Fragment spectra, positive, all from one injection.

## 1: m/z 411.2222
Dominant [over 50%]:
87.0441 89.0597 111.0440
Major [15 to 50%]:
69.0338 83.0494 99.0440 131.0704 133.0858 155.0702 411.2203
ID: The ion is C18H35O10+. Observed at 146 s.
Peak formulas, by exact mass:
69.0338 C4H5O+
83.0494 C5H7O+
87.0441 C4H7O2+
89.0597 C4H9O2+
99.0440 C5H7O2+
111.0440 C6H7O2+
131.0704 C6H11O3+
133.0858 C6H13O3+
155.0702 C8H11O3+
411.2203 C18H35O10+ (precursor)

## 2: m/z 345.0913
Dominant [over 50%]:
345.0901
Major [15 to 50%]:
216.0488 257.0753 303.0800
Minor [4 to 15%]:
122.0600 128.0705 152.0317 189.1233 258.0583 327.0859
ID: C12H22N2NaO4S2+; most likely C12H22N2O4S2 as [M+Na]+. No structure assigned. Class: Carboxylic acids and derivatives. This ion alone may not settle the call. Observed at 147 s.
Peak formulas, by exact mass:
122.0600 C7H8NO+
128.0705 C6H10NO2+
152.0317 C5H7NNaO3+
189.1233 C8H17N2O3+
216.0488 C7H15NNaOS2+
257.0753 C9H18N2NaOS2+ (C3H4O3 lost)
258.0583 C9H17NNaO2S2+ (C3H5NO2 lost)
303.0800 C10H20N2NaO3S2+ (C2H2O lost)
345.0901 C12H22N2NaO4S2+ (precursor)

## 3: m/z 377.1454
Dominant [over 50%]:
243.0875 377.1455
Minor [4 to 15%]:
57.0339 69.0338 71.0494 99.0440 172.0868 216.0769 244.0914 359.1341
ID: Riboflavin, C17H20N4O6, [M+H]+, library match (level 2). SMILES Cc1cc2nc3c(=O)[nH]c(=O)nc-3n(CC(O)C(O)C(O)CO)c2cc1C. Belongs to Organoheterocyclic compounds / Pteridines and derivatives. Observed at 147 s.
Peak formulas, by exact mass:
57.0339 C3H5O+
69.0338 C4H5O+
71.0494 C4H7O+
99.0440 C5H7O2+
172.0868 C10H10N3+
216.0769 C11H10N3O2+
243.0875 C12H11N4O2+ (*n1c2nc(=O)[nH]c(=O)c-2nc2cc(C)c(C)cc21)
359.1341 C17H19N4O5+ (H2O lost)
377.1455 C17H21N4O6+ (precursor)

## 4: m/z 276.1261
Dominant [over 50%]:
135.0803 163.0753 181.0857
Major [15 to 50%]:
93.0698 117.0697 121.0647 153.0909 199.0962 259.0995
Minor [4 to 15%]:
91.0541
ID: The ion is C12H22NO4S+. Observed at 148 s.
Peak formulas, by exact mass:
91.0541 C7H7+
93.0698 C7H9+
117.0697 C9H9+
121.0647 C8H9O+
135.0803 C9H11O+
153.0909 C9H13O2+
163.0753 C10H11O2+
181.0857 C10H13O3+ (C2H9NOS lost)
199.0962 C10H15O4+ (C2H7NS lost)
259.0995 C12H19O4S+ (NH3 lost)

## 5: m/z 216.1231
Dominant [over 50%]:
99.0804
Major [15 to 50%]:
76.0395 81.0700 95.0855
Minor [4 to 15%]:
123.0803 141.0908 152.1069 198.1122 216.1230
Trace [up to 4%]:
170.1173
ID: The ion is C10H18NO4+. Class: Carboxylic acids and derivatives. Observed at 149 s.
Peak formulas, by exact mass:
76.0395 C2H6NO2+
81.0700 C6H9+
95.0855 C7H11+
99.0804 C6H11O+
123.0803 C8H11O+ (C2H7NO3 lost)
141.0908 C8H13O2+ (C2H5NO2 lost)
152.1069 C9H14NO+ (CH2O2 + H2O lost)
198.1122 C10H16NO3+ (H2O lost)
216.1230 C10H18NO4+ (precursor)
Chance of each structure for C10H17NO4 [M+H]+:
CC1CCCC(CC(=O)NCC(=O)O)O1 (in silico), p=9%
2-[(2,4,5-trimethyloxolane-3-carbonyl)amino]acetic acid, CC1OC(C)C(C(=O)NCC(=O)O)C1C, p=3%
something else, p=88%

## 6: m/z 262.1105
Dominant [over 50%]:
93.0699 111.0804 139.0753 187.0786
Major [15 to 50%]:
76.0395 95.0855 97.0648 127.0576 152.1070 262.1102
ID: C11H20NO4S+; most likely C11H19NO4S as [M+H]+. No structure assigned. Class: Carboxylic acids and derivatives. Observed at 151 s.
Peak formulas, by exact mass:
76.0395 C2H6NO2+
93.0699 C7H9+
95.0855 C7H11+
97.0648 C6H9O+
111.0804 C7H11O+
127.0576 C7H11S+
139.0753 C8H11O2+
152.1070 C9H14NO+
187.0786 C9H15O2S+ (C2H5NO2 lost)
262.1102 C11H20NO4S+ (precursor)

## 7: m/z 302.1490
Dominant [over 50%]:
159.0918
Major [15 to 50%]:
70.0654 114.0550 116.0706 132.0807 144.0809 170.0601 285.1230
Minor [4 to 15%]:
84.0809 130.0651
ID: Tentative: trp-pro (C16H19N3O3, [M+H]+), c12ccccc1c(CC(N)C(=O)N1CCCC1C(=O)O)c[nH]2, or a close isomer. Class: Organic acids and derivatives / Carboxylic acids and derivatives. Observed at 152 s.
Peak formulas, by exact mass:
132.0807 C9H10N+
144.0809 C10H10N+
159.0918 C10H11N2+
170.0601 C11H8NO+
285.1230 C16H17N2O3+ (NH3 lost)

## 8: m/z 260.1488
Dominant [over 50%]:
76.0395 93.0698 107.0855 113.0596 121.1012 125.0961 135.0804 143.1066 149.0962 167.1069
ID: C12H22NO5+; most likely C12H21NO5 as [M+H]+. No structure assigned. Class: Carboxylic acids and derivatives. Observed at 153 s.
Peak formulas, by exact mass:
76.0395 C2H6NO2+
93.0698 C7H9+
107.0855 C8H11+
113.0596 C6H9O2+
121.1012 C9H13+
125.0961 C8H13O+
135.0804 C9H11O+
143.1066 C8H15O2+
149.0962 C10H13O+
167.1069 C10H15O2+ (C2H7NO3 lost)

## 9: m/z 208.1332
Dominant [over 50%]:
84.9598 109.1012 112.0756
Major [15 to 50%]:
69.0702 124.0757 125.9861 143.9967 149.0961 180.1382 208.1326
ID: The ion is C12H18NO2+. Observed at 153 s.
Peak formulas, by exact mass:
69.0702 C5H9+
109.1012 C8H13+ (C4H5NO2 lost)
112.0756 C6H10NO+ (C6H8O lost)
124.0757 C7H10NO+ (C5H8O lost)
149.0961 C10H13O+ (C2H5NO lost)
180.1382 C11H18NO+ (CO lost)
208.1326 C12H18NO2+ (precursor)

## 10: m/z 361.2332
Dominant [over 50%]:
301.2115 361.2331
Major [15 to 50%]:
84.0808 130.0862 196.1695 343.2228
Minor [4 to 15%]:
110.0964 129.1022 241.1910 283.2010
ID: C17H33N2O6+; most likely C17H32N2O6 as [M+H]+. No structure assigned. Class: Carboxylic acids and derivatives. Observed at 154 s.
Peak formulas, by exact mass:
84.0808 C5H10N+
110.0964 C7H12N+
129.1022 C6H13N2O+
130.0862 C6H12NO2+
196.1695 C12H22NO+
241.1910 C13H25N2O2+
283.2010 C15H27N2O3+ (C2H6O3 lost)
301.2115 C15H29N2O4+ (C2H4O2 lost)
343.2228 C17H31N2O5+ (H2O lost)
361.2331 C17H33N2O6+ (precursor)
Chance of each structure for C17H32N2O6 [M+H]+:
CCCCCC(O)C(CC(=O)O)NCCCCC(NC(C)=O)C(=O)O (in silico), p=22%
something else, p=78%

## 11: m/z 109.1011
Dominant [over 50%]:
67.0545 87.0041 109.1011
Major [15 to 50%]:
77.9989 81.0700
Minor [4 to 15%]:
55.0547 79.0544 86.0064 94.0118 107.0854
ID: The ion is C8H13+. Observed at 154 s.
Peak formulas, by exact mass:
55.0547 C4H7+ (C4H6 lost)
67.0545 C5H7+ (C3H6 lost)
79.0544 C6H7+ (C2H6 lost)
81.0700 C6H9+ (C2H4 lost)
109.1011 C8H13+ (precursor)

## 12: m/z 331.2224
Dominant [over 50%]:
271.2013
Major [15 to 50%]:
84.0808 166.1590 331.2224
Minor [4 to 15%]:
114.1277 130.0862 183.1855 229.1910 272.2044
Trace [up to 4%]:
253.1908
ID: Best formula C16H30N2O5 as [M+H]+; not identified further. Observed at 155 s.
Peak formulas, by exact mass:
84.0808 C5H10N+
114.1277 C7H16N+
130.0862 C6H12NO2+
166.1590 C11H20N+
183.1855 C11H23N2+
229.1910 C12H25N2O2+
271.2013 C14H27N2O3+ (C2H4O2 lost)
331.2224 C16H31N2O5+ (precursor)

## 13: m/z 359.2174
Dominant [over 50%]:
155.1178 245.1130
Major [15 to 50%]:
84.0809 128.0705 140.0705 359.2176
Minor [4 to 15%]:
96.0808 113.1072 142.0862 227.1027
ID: C17H31N2O6+; most likely C17H30N2O6 as [M+H]+. No structure assigned. Class: Carboxylic acids and derivatives. Observed at 157 s.
Peak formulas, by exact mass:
84.0809 C5H10N+
96.0808 C6H10N+
113.1072 C6H13N2+
128.0705 C6H10NO2+
140.0705 C7H10NO2+
142.0862 C7H12NO2+
155.1178 C8H15N2O+
227.1027 C10H15N2O4+
245.1130 C10H17N2O5+
359.2176 C17H31N2O6+ (precursor)

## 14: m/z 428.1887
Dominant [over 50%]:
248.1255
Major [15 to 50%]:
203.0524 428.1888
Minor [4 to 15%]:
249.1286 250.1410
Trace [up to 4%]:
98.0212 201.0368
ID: C18H31NNaO9+; most likely C18H31NO9 as [M+Na]+. No structure assigned. Observed at 158 s.
Peak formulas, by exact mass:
203.0524 C6H12NaO6+
248.1255 C12H19NNaO3+
250.1410 C12H21NNaO3+
428.1888 C18H31NNaO9+ (precursor)

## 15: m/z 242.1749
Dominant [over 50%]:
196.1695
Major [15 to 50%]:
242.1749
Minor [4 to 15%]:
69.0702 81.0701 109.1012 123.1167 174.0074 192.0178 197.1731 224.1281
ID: C13H24NO3+; most likely C13H23NO3 as [M+H]+. No structure assigned. Observed at 159 s.
Peak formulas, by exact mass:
69.0702 C5H9+
81.0701 C6H9+
109.1012 C8H13+
123.1167 C9H15+
196.1695 C12H22NO+ (CH2O2 lost)
242.1749 C13H24NO3+ (precursor)

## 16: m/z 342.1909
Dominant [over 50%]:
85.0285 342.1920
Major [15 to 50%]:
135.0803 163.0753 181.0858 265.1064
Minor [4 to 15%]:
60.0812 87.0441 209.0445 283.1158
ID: Level 3: CAR 10:3;O2 | C17H27NO6 | [M+H]+. Observed at 161 s.
Peak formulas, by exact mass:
60.0812 C3H10N+
85.0285 C4H5O2+
87.0441 C4H7O2+
135.0803 C9H11O+
163.0753 C10H11O2+
181.0858 C10H13O3+
265.1064 C14H17O5+ (C3H11NO lost)
342.1920 C17H28NO6+ (precursor)

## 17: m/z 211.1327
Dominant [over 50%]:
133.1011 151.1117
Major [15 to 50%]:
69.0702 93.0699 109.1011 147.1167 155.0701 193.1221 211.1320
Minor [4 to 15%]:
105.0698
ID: [M+H]+, C12H18O3, CCC=CCC1C(=O)CCC1CC(=O)O, Jasmonic acid [level 2]. Compound class: Lipids and lipid-like molecules > Fatty Acyls. Observed at 162 s.
Peak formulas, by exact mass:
69.0702 C5H9+ (*CC=CCC)
93.0699 C7H9+
105.0698 C8H9+
109.1011 C8H13+
133.1011 C10H13+ (C2H6O3 lost)
147.1167 C11H15+ (CH2O2 + H2O lost)
151.1117 C10H15O+ (*C1CCC(=O)C1CC=CCC)
155.0701 C8H11O3+ (*CC1C(=O)CCC1CC(=O)O)
193.1221 C12H17O2+ (H2O lost)
211.1320 C12H19O3+ (precursor)

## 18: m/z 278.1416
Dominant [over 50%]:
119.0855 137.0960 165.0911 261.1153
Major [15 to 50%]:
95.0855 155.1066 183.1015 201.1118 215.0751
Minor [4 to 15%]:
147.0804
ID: C12H24NO4S+; most likely C12H20O4S as [M+NH4]+. No structure assigned. Observed at 163 s.
Peak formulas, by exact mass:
95.0855 C7H11+
119.0855 C9H11+
137.0960 C9H13O+
147.0804 C10H11O+
155.1066 C9H15O2+
165.0911 C10H13O2+
183.1015 C10H15O3+ (C2H9NOS lost)
201.1118 C10H17O4+ (C2H7NS lost)
261.1153 C12H21O4S+ (NH3 lost)

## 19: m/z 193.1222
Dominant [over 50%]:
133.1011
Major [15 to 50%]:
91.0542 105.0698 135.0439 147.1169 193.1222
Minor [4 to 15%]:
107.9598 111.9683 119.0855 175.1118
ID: The ion is C12H17O2+. Co-elutes with scan 17, which gives this ion as a fragment: possibly formed in the source. Observed at 163 s.
Peak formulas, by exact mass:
91.0542 C7H7+
105.0698 C8H9+ (C4H8O2 lost)
119.0855 C9H11+ (C3H6O2 lost)
133.1011 C10H13+ (C2H4O2 lost)
135.0439 C8H7O2+ (C4H10 lost)
147.1169 C11H15+ (CH2O2 lost)
175.1118 C12H15O+ (H2O lost)
193.1222 C12H17O2+ (precursor)

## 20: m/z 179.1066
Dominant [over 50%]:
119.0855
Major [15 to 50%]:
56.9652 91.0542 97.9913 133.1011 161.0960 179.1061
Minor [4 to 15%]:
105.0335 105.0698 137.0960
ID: The ion is C11H15O2+. Possibly formed in the source. Observed at 164 s.
Peak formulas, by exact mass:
91.0542 C7H7+ (C4H8O2 lost)
105.0335 C7H5O+ (C4H10O lost)
105.0698 C8H9+ (C3H6O2 lost)
119.0855 C9H11+ (C2H4O2 lost)
133.1011 C10H13+ (CH2O2 lost)
137.0960 C9H13O+ (C2H2O lost)
161.0960 C11H13O+ (H2O lost)
179.1061 C11H15O2+ (precursor)

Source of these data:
Organism or sample type: Mus musculus
MS platform: Q Exactive
Run details: treatment: control (no sleep deprivation); method: C18 reverse phase, positive mode, Q Exactive; extract: methanol-water (4:1); strain: C57BL/6N; health: healthy; material: serum
Title: ONR Primary - plasma
Tags: sleep, GNPS, plasma, metabolomics
